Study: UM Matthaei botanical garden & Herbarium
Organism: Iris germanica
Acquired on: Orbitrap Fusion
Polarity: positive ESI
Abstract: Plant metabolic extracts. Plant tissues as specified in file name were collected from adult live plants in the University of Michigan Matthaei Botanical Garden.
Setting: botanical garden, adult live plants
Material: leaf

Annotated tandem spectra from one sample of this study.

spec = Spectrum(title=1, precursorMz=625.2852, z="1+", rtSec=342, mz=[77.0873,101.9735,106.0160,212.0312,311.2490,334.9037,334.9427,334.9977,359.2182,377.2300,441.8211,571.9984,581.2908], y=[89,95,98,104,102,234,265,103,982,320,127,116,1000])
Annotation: No confident match or formula.

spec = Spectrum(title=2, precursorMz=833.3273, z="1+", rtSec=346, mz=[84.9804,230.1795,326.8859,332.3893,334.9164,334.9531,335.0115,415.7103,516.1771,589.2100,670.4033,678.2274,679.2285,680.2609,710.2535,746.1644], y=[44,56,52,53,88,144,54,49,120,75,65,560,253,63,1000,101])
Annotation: Not annotated.

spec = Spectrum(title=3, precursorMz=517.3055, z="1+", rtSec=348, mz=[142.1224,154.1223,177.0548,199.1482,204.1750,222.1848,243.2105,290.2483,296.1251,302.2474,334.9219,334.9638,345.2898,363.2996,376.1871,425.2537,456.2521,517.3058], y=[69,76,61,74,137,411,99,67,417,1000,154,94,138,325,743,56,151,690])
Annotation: No annotation.

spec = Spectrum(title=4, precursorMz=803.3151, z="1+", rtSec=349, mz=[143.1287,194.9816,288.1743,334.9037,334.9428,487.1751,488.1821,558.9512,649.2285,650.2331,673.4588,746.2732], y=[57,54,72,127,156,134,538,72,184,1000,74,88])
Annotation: No annotation.

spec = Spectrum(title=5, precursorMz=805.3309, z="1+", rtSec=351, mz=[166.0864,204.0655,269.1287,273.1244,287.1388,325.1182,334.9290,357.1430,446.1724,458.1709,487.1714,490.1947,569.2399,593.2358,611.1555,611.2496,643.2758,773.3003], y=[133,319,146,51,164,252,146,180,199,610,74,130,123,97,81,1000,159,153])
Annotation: Tentative: Ep-PxB-5 (C41H48N4O13, [M+H]+), [nH]1c(Cc2[nH]c(C=O)c(C)c2CCOC2OC(CO)C(O)C(O)C2O)c(C)c2c1C(c1[nH]c(C=C3NC(=O)C(C=C)=C3C)c(C)c1CCC(=O)O)C(C(=O)OC)C2=O, or a close isomer.
Peaks: m/z 773.3003 C40H45N4O12+ (CH4O lost) | m/z 487.1714 C24H27N2O9+ | m/z 458.1709 C26H24N3O5+ | m/z 446.1724 C25H24N3O5+ | m/z 325.1182 C18H17N2O4+ | m/z 287.1388 C16H19N2O3+ | m/z 273.1244 C15H17N2O3+ | m/z 269.1287 C16H17N2O2+ | m/z 204.0655 C11H10NO3+ | m/z 166.0864 C9H12NO2+

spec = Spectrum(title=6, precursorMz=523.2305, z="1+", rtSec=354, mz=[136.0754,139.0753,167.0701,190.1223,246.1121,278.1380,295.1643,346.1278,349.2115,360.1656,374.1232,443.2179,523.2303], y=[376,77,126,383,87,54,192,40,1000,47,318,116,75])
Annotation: No annotation.

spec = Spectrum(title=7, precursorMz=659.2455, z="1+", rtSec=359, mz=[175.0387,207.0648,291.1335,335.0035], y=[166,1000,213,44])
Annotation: No confident match or formula.

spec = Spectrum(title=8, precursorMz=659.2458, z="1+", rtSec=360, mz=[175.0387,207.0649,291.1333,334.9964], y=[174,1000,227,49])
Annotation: No confident match or formula.
